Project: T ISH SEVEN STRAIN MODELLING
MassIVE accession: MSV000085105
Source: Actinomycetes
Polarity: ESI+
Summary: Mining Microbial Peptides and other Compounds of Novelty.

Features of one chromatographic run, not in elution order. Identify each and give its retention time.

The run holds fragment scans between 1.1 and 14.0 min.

{"spectrumId": "S1", "precursorMz": 284.1397, "chargeState": "1+", "msms": [[121.077,9],[130.064,100,"C9H8N+"],[131.069,9],[135.093,12],[139.086,8,"C7H11N2O+"],[159.090,8,"C10H11N2+"],[164.078,8],[173.071,8,"C10H9N2O+"],[185.068,10],[207.091,81,"C14H11N2+ (loss of C2H7NO2)"],[208.097,12],[209.103,8],[223.087,13,"C14H11N2O+ (loss of C2H7NO)"],[235.085,20,"C15H11N2O+ (loss of CH7NO)"],[237.135,9],[249.096,14],[267.112,56,"C16H15N2O2+ (loss of NH3)"],[268.118,18]]}
Result: Ion formula C16H18N3O2+; adduct and structure open. Retention time: 3.22 min.

{"spectrumId": "S2", "precursorMz": 243.0873, "chargeState": "1+", "msms": [[103.056,4],[120.082,4],[130.064,7,"C9H8N+"],[131.073,4],[145.076,20,"C9H9N2+ (loss of C3H2N2O2)"],[170.072,16,"C10H8N3+ (loss of C2H3NO2)"],[172.086,93,"C10H10N3+ (loss of C2HNO2)"],[173.087,11],[175.086,10,"C10H11N2O+ (loss of C2N2O)"],[187.122,4],[198.065,59,"C11H8N3O+ (loss of CH3NO)"],[199.068,5],[199.099,4,"C11H11N4+ (loss of CO2)"],[200.080,14],[200.114,3],[216.075,100,"C11H10N3O2+ (loss of HCN)"],[217.084,9],[243.087,61,"C12H11N4O2+ precursor"]]}
Result: Neutral formula C12H10N4O2 ([M+H]+); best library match lumichrome, SMILES Cc1cc2nc3nc(O)nc(O)c3nc2cc1C. Belongs to Organoheterocyclic compounds > Pteridines and derivatives. Retention time: 3.35 min.

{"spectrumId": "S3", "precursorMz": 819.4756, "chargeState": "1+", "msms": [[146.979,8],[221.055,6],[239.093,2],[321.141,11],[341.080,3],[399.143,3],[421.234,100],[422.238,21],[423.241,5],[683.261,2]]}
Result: Ion formula C36H78NaO14P2+; adduct and structure open. Class: Organic phosphoric acids and derivatives. Retention time: 6.29 min.

{"spectrumId": "S4", "precursorMz": 742.5822, "chargeState": "1+", "msms": [[107.085,4,"C8H11+"],[133.100,3],[233.226,4,"C17H29+"],[245.231,6],[250.251,13,"C17H32N+"],[262.253,100,"C18H32N+"],[263.256,18],[280.263,12,"C18H34NO+"],[282.279,3],[299.057,3],[300.288,5,"C18H38NO2+"],[301.065,3],[311.294,3],[544.504,14],[546.511,6,"C32H68NO5+"],[562.524,4],[724.570,3],[739.518,3]]}
Result: C42H80NO9+; most likely C42H79NO9 as [M+H]+. No structure assigned. Class: Sphingolipids. Retention time: 9.06 min.

{"spectrumId": "S5", "precursorMz": 153.1018, "chargeState": "1+", "msms": [[95.061,6,"C5H7N2+ (loss of C3H6O)"],[96.069,3],[106.062,4],[107.061,25,"C6H7N2+ (loss of C2H6O)"],[108.067,10],[109.077,17,"C6H9N2+ (loss of C2H4O)"],[110.085,6],[120.066,7],[121.077,17],[122.084,70],[123.091,96,"C7H11N2+ (loss of CH2O)"],[124.095,15],[125.072,12,"C6H9N2O+ (loss of C2H4)"],[133.078,4],[135.092,100,"C8H11N2+ (loss of H2O)"],[136.093,6]]}
Result: C8H13N2O+; most likely C8H12N2O as [M+H]+. No structure assigned. Retention time: 1.05 min.
Possible structures for C8H12N2O [M+H]+ (probability): 2-(3,6-dimethylpyrazin-2-yl)ethanol, Cc1cnc(C)c(CCO)n1 (0.30); 2-(5,6-dimethylpyrazin-2-yl)ethanol, Cc1ncc(CCO)nc1C (0.07); Cc1cnc(CCO)c(C)n1 (in silico) (0.06); none of these (0.57)

{"spectrumId": "S6", "precursorMz": 221.0718, "chargeState": "1+", "msms": [[118.067,1],[134.099,1],[139.056,1],[146.067,1],[155.055,1],[160.054,1],[163.051,1],[163.074,1],[166.066,1,"C12H8N+ (loss of C2HNO)"],[167.058,1],[169.076,3],[178.085,1],[185.066,1],[192.069,3],[193.076,13,"C13H9N2+ (loss of CO)"],[195.057,1],[217.049,1],[221.071,100,"C14H9N2O+ precursor"]]}
Result: C14H9N2O+; most likely C14H8N2O as [M+H]+. No structure assigned. Retention time: 3.33 min.
Possible structures for C14H8N2O [M+H]+ (probability): Canthin-6-one, O=c1ccc2nccc3c4ccccc4n1c23 (0.39); none of these (0.61)

{"spectrumId": "S7", "precursorMz": 146.0593, "chargeState": "1+", "msms": [[115.049,4],[117.057,70],[118.064,100,"C8H8N+ (loss of CO)"],[119.065,11],[120.068,2],[144.051,3]]}
Result: Ion formula C9H8NO+; adduct and structure open. Retention time: 3.09 min.

{"spectrumId": "S8", "precursorMz": 271.0714, "chargeState": "1+", "msms": [[140.050,3],[167.060,18,"C11H7N2+"],[169.077,8],[181.075,5,"C12H9N2+ (loss of C2H2O4)"],[183.052,3],[185.070,25,"C11H9N2O+ (loss of C3H2O3)"],[186.074,4],[195.055,44,"C12H7N2O+ (loss of C2H4O3)"],[196.055,4],[197.071,9,"C12H9N2O+ (loss of C2H2O3)"],[213.068,7],[223.091,3],[225.066,15,"C13H9N2O2+ (loss of CH2O2)"],[226.069,3],[229.060,8,"C12H9N2O3+ (loss of C2H2O)"],[243.077,100,"C13H11N2O3+ (loss of CO)"],[244.079,23],[271.071,5,"C14H11N2O4+ precursor"]]}
Result: C14H11N2O4+; most likely C14H10N2O4 as [M+H]+. No structure assigned. Class: Harmala alkaloids. Retention time: 4.11 min.
Possible structures for C14H10N2O4 [M+H]+ (probability): O=C(O)c1cc2c([nH]c3ccccc32)c(C(=O)CO)n1 (in silico) (0.09); COC(=O)c1cc2c([nH]c3ccccc32)c(C(=O)O)n1 (0.06); 1-methoxycarbonyl-9H-pyrido[3,4-b]indole-3-carboxylic acid, COC(=O)c1nc(C(=O)O)cc2c1[nH]c1ccccc12 (0.03); none of these (0.82)

{"spectrumId": "S9", "precursorMz": 250.1120, "chargeState": "1+", "msms": [[107.064,2],[109.046,2],[120.045,2],[122.078,2],[134.045,25,"C5H4N5+"],[139.057,2],[149.097,2],[152.060,3],[165.022,11,"C6H5N4S+ (loss of C5H11N)"],[167.025,3],[182.048,100,"C6H8N5S+ (loss of C5H8)"],[183.053,13],[184.042,3],[194.048,10,"C7H8N5S+ (loss of C4H8)"],[195.048,2],[206.086,3],[224.115,2]]}
Result: C11H16N5S+; most likely C11H15N5S as [M+H]+. No structure assigned. Class: Imidazopyrimidines. Retention time: 4.20 min.
Possible structures for C11H15N5S [M+H]+ (probability): N-(3-methylbut-2-enyl)-2-methylsulfanyl-7H-purin-6-amine, CSc1nc(NCC=C(C)C)c2[nH]cnc2n1 (0.34); none of these (0.66)

{"spectrumId": "S10", "precursorMz": 261.1594, "chargeState": "1+", "msms": [[131.062,4],[133.075,12,"C8H9N2+"],[143.087,3],[144.071,3],[145.076,84,"C9H9N2+"],[146.079,6],[152.064,3],[159.092,27,"C10H11N2+"],[160.094,5],[161.103,3],[167.073,3],[168.075,3],[187.115,3],[189.064,3],[201.138,100,"C13H17N2+ (loss of C2H4O2)"],[202.141,8],[208.973,2],[261.156,15,"C15H21N2O2+ precursor"]]}
Result: C15H21N2O2+; most likely C15H20N2O2 as [M+H]+. No structure assigned. Retention time: 5.76 min.

{"spectrumId": "S11", "precursorMz": 279.0752, "chargeState": "1+", "msms": [[178.068,2],[205.077,100,"C14H9N2+ (loss of C2H2O3)"],[206.080,18],[207.086,3],[233.072,62,"C15H9N2O+ (loss of CH2O2)"],[234.074,11],[251.082,32,"C15H11N2O2+ (loss of CO)"],[252.090,5],[279.075,5,"C16H11N2O3+ precursor"]]}
Result: C16H11N2O3+; most likely C16H10N2O3 as [M+H]+. No structure assigned. Retention time: 4.34 min.
Possible structures for C16H10N2O3 [M+H]+ (probability): 1-(furan-3-yl)-9H-pyrido[3,4-b]indole-3-carboxylic acid, O=C(O)c1cc2c([nH]c3ccccc32)c(-c2ccoc2)n1 (0.17); Dehydroxymethylflazine, O=C(O)c1cc2c([nH]c3ccccc32)c(-c2ccco2)n1 (0.15); none of these (0.68)

{"spectrumId": "S12", "precursorMz": 211.0866, "chargeState": "1+", "msms": [[115.054,3],[140.049,3],[166.064,3,"C12H8N+ (loss of CH3NO)"],[167.060,11,"C11H7N2+ (loss of C2H4O)"],[168.066,5],[169.075,85,"C11H9N2+ (loss of C2H2O)"],[170.078,12],[185.072,8,"C11H9N2O+ (loss of C2H2)"],[192.068,5],[193.076,93,"C13H9N2+ (loss of H2O)"],[194.079,15],[211.086,100,"C13H11N2O+ precursor"]]}
Result: 1-acetyl beta carboline, C13H10N2O, [M+H]+, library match (level 2). SMILES CC(=O)c1nccc2c1[nH]c1ccccc12. Class: Alkaloids and derivatives > Harmala alkaloids. Retention time: 4.50 min.

{"spectrumId": "S13", "precursorMz": 255.0760, "chargeState": "1+", "msms": [[154.065,9,"C11H8N+"],[155.063,4],[181.075,82,"C12H9N2+ (loss of C2H2O3)"],[182.076,8],[209.071,32,"C13H9N2O+ (loss of CH2O2)"],[210.074,7],[227.082,100,"C13H11N2O2+ (loss of CO)"],[228.083,13],[229.086,3],[255.074,5,"C14H11N2O3+ precursor"]]}
Result: Ion formula C14H11N2O3+; adduct and structure open. Retention time: 4.29 min.

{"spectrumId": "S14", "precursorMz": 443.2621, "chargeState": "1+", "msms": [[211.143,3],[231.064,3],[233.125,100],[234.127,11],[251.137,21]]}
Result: Ion formula C22H36N4NaO4+; adduct and structure open. Retention time: 2.79 min.

{"spectrumId": "S15", "precursorMz": 313.1172, "chargeState": "1+", "msms": [[109.029,100,"C6H5O2+"],[112.074,9],[130.065,63,"C9H8N+"],[132.084,10],[146.059,17,"C9H8NO+"],[170.061,31],[185.072,19,"C11H9N2O+"],[188.069,17,"C11H10NO2+"],[189.080,8],[195.087,8],[198.125,8],[208.077,11,"C14H10NO+"],[209.074,10],[210.094,13],[227.082,14,"C13H11N2O2+ (loss of C4H6O2)"],[229.040,11],[250.090,12],[267.113,17,"C16H15N2O2+ (loss of CH2O2)"]]}
Result: C17H17N2O4+; most likely C17H16N2O4 as [M+H]+. No structure assigned. Class: Carboxylic acids and derivatives. Retention time: 4.14 min.
Possible structures for C17H16N2O4 [M+H]+ (probability): Cc1ccc(C(=O)NC(Cc2c[nH]c3ccccc23)C(=O)O)o1 (0.44); Cc1occc1C(=O)NC(Cc1c[nH]c2ccccc12)C(=O)O (0.16); none of these (0.40)

{"spectrumId": "S16", "precursorMz": 288.1590, "chargeState": "1+", "msms": [[131.087,6],[158.094,3],[172.111,23,"C12H14N+"],[173.117,3],[174.090,8,"C11H12NO+"],[186.090,100,"C12H12NO+"],[187.094,16],[200.107,44,"C13H14NO+ (loss of C4H8O2)"],[201.110,4],[214.160,7,"C15H20N+ (loss of C2H2O3)"],[242.153,54,"C16H20NO+ (loss of CH2O2)"],[243.157,12]]}
Result: C17H22NO3+; most likely C17H21NO3 as [M+H]+. No structure assigned. Class: Carboxylic acids and derivatives. Retention time: 4.94 min.

{"spectrumId": "S17", "precursorMz": 227.1752, "chargeState": "1+", "msms": [[98.096,21,"C6H12N+"],[112.112,7,"C7H14N+"],[114.039,5],[114.090,29,"C6H12NO+"],[126.091,6,"C7H12NO+"],[154.158,100,"C10H20N+ (loss of C2H3NO2)"],[155.163,6],[159.073,3],[167.066,6],[168.078,3],[181.171,5],[182.088,5],[182.154,33,"C11H20NO+ (loss of CH3NO)"],[183.086,7],[183.157,6],[199.179,19,"C11H23N2O+ (loss of CO)"],[225.141,6],[227.177,18,"C12H23N2O2+ precursor"]]}
Result: C12H23N2O2+; most likely C12H22N2O2 as [M+H]+. No structure assigned. Class: Carboxylic acids and derivatives. Retention time: 3.58 min.
Possible structures for C12H22N2O2 [M+H]+ (probability): Cyclo(L-leucyl-leucyl), CC(C)CC1NC(=O)C(CC(C)C)NC1=O (0.49); Cyclo-(Leu-Ile), CCC(C)C1N=C(O)C(CC(C)C)N=C1O (0.06); cyclo(L-isoleucyl-isoleucyl), CCC(C)C1NC(=O)C(C(C)CC)NC1=O (0.05); none of these (0.40)

{"spectrumId": "S18", "precursorMz": 185.0705, "chargeState": "1+", "msms": [[130.065,17,"C9H8N+ (loss of C2HNO)"],[131.068,2],[140.049,52,"C10H6N+ (loss of CH3NO)"],[141.051,6],[156.067,3],[157.075,13,"C10H9N2+ (loss of CO)"],[158.060,3],[158.078,3],[166.052,3],[167.060,100,"C11H7N2+ (loss of H2O)"],[168.063,15],[185.071,96,"C11H9N2O+ precursor"]]}
Result: C11H9N2O+; most likely C11H8N2O as [M+H]+. No structure assigned. Retention time: 3.63 min.

{"spectrumId": "S19", "precursorMz": 195.1123, "chargeState": "1+", "msms": [[107.059,7,"C6H7N2+ (loss of C4H8O2)"],[120.078,6],[121.076,3],[122.081,11],[123.091,20,"C7H11N2+ (loss of C3H4O2)"],[134.084,4],[135.043,2],[135.091,10,"C8H11N2+ (loss of C2H4O2)"],[136.101,6],[139.085,5],[149.107,100,"C9H13N2+ (loss of CH2O2)"],[150.109,12],[177.103,5,"C10H13N2O+ (loss of H2O)"],[178.115,2],[195.113,7,"C10H15N2O2+ precursor"]]}
Result: C10H15N2O2+; most likely C10H14N2O2 as [M+H]+. No structure assigned. Class: Diazines. Retention time: 2.67 min.
Possible structures for C10H14N2O2 [M+H]+ (probability): 4-(5,6-dimethylpyrazin-2-yl)butanoic acid, Cc1ncc(CCCC(=O)O)nc1C (0.10); Cc1cnc(C)c(CCCC(=O)O)n1 (in silico) (0.07); Cc1cnc(CCCC(=O)O)c(C)n1 (in silico) (0.04); none of these (0.79)

{"spectrumId": "S20", "precursorMz": 740.5515, "chargeState": "1+", "msms": [[133.085,3],[177.111,2],[309.278,100,"C20H37O2+"],[310.282,21],[311.285,2]]}
Result: C38H78NO12+; most likely C38H74O12 as [M+NH4]+. No structure assigned. Class: Fatty Acyls. Retention time: 7.71 min.
Possible structures for C38H74O12 [M+NH4]+ (probability): CCCCCCCCC=CCCCCCCCC(=O)OCCOCCOCCOCCOCCOCCOCCOCCOCCOCCO (in silico) (0.22); none of these (0.78)

{"spectrumId": "S21", "precursorMz": 176.0706, "chargeState": "1+", "msms": [[103.057,4],[104.054,3],[108.042,2],[108.082,2],[118.065,7,"C8H8N+ (loss of C2H2O2)"],[130.064,100,"C9H8N+ (loss of CH2O2)"],[131.068,8],[136.039,5,"C7H6NO2+ (loss of C3H4)"],[136.075,4],[146.057,2],[147.092,4],[148.072,3],[154.051,17],[158.059,3],[159.088,3],[161.077,2],[176.070,34,"C10H10NO2+ precursor"]]}
Result: C10H10NO2+; most likely C10H9NO2 as [M+H]+. No structure assigned. Retention time: 2.81 min.

{"spectrumId": "S22", "precursorMz": 413.3772, "chargeState": "1+", "msms": [[107.085,25,"C8H11+"],[123.116,18,"C9H15+"],[131.085,22,"C10H11+"],[133.102,16],[145.101,23,"C11H13+"],[147.116,24,"C11H15+"],[149.133,17,"C11H17+"],[159.117,100,"C12H15+"],[160.121,18],[161.131,51,"C12H17+"],[173.133,30,"C13H17+"],[175.147,17,"C13H19+"],[185.133,20,"C14H17+"],[199.148,29,"C15H19+"],[213.164,43,"C16H21+"],[247.244,14],[255.210,20,"C19H27+"],[395.364,56,"C29H47+ (loss of H2O)"]]}
Result: Ion formula C29H49O+; adduct and structure open. Class: Steroids and steroid derivatives. Retention time: 8.45 min.

{"spectrumId": "S23", "precursorMz": 283.1074, "chargeState": "1+", "msms": [[167.059,4],[185.070,15,"C11H9N2O+ (loss of C5H6O2)"],[193.074,3],[211.087,8,"C13H11N2O+ (loss of C3H4O2)"],[223.086,100,"C14H11N2O+ (loss of C2H4O2)"],[224.089,15],[237.102,10,"C15H13N2O+ (loss of CH2O2)"],[238.106,3],[265.098,12,"C16H13N2O2+ (loss of H2O)"],[266.101,3],[283.108,9,"C16H15N2O3+ precursor"]]}
Result: C16H15N2O3+; most likely C16H14N2O3 as [M+H]+. No structure assigned. Class: Harmala alkaloids. Retention time: 4.41 min.
Possible structures for C16H14N2O3 [M+H]+ (probability): COC(=O)CCC(=O)c1nccc2c1[nH]c1ccccc12 (in silico) (0.13); none of these (0.87)

{"spectrumId": "S24", "precursorMz": 164.0702, "chargeState": "1+", "msms": [[95.036,18],[96.043,10,"C5H6NO+ (loss of C4H4O)"],[104.049,3,"C7H6N+ (loss of C2H4O2)"],[108.044,12,"C6H6NO+ (loss of C3H4O)"],[117.053,4],[118.063,10],[120.044,21,"C7H6NO+ (loss of C2H4O)"],[120.077,4],[121.052,28],[122.057,17],[127.029,3],[136.041,9],[136.073,15],[146.060,22,"C9H8NO+ (loss of H2O)"],[147.036,4],[147.061,4],[149.047,14],[164.070,100,"C9H10NO2+ precursor"]]}
Result: C9H10NO2+; most likely C9H9NO2 as [M+H]+. No structure assigned. Retention time: 2.29 min.
Possible structures for C9H9NO2 [M+H]+ (probability): 3,4-dihydro-2H-quinolizine-1,6-dione, O=C1CCCn2c1cccc2=O (0.18); 3-hydroxy-5-methyl-5,6-dihydrocyclopenta[b]pyridin-7-one, CC1CC(=O)c2ncc(O)cc21 (0.14); none of these (0.68)

{"spectrumId": "S25", "precursorMz": 421.2810, "chargeState": "1+", "msms": [[138.128,2],[183.149,11,"C10H19N2O+"],[211.144,100,"C11H19N2O2+"],[212.147,11]]}
Result: Ion formula C22H37N4O4+; adduct and structure open. Class: Carboxylic acids and derivatives. Retention time: 2.70 min.

{"spectrumId": "S26", "precursorMz": 261.1234, "chargeState": "1+", "msms": [[98.060,21,"C5H8NO+"],[105.074,3],[107.049,64,"C7H7O+"],[108.053,8],[113.072,14,"C5H9N2O+"],[119.048,14,"C8H7O+"],[121.064,4],[136.077,100,"C8H10NO+"],[137.082,11],[138.081,4],[147.045,11,"C9H7O2+"],[154.074,43],[155.080,25,"C7H11N2O2+"],[182.113,4],[188.108,15,"C12H14NO+ (loss of C2H3NO2)"],[215.127,4],[233.128,6,"C13H17N2O2+ (loss of CO)"],[261.121,14,"C14H17N2O3+ precursor"]]}
Result: Level 3: C14H16N2O3 | [M+H]+ | cyclo(tyrosyl-prolyl) or isomer | O=C1NC(Cc2ccc(O)cc2)C(=O)N2CCCC12. (Organic acids and derivatives / Carboxylic acids and derivatives). Retention time: 1.49 min.

{"spectrumId": "S27", "precursorMz": 212.0816, "chargeState": "1+", "msms": [[105.070,3],[124.039,3],[131.076,2],[136.111,3],[140.046,8],[141.049,3],[143.050,3],[146.094,4],[157.019,3],[167.060,100,"C11H7N2+ (loss of CH3NO)"],[168.067,19],[169.073,9],[179.007,3],[183.057,3],[185.070,78,"C11H9N2O+ (loss of HCN)"],[186.074,6],[192.070,3],[193.074,7]]}
Result: C12H10N3O+; most likely C12H9N3O as [M+H]+. No structure assigned. Retention time: 4.13 min.
Possible structures for C12H9N3O [M+H]+ (probability): 9H-Pyrido[3,4-b]indole-1-carboxamide, NC(=O)c1nccc2c1[nH]c1ccccc12 (0.45); 9H-pyrido[3,4-b]indole-3-carboxamide, NC(=O)c1cc2c(cn1)[nH]c1ccccc12 (0.14); 1H-indeno[1,2-b]pyrazine-2-carboxamide, NC(=O)c1cnc2c3ccccc3cc-2[nH]1 (0.04); none of these (0.37)
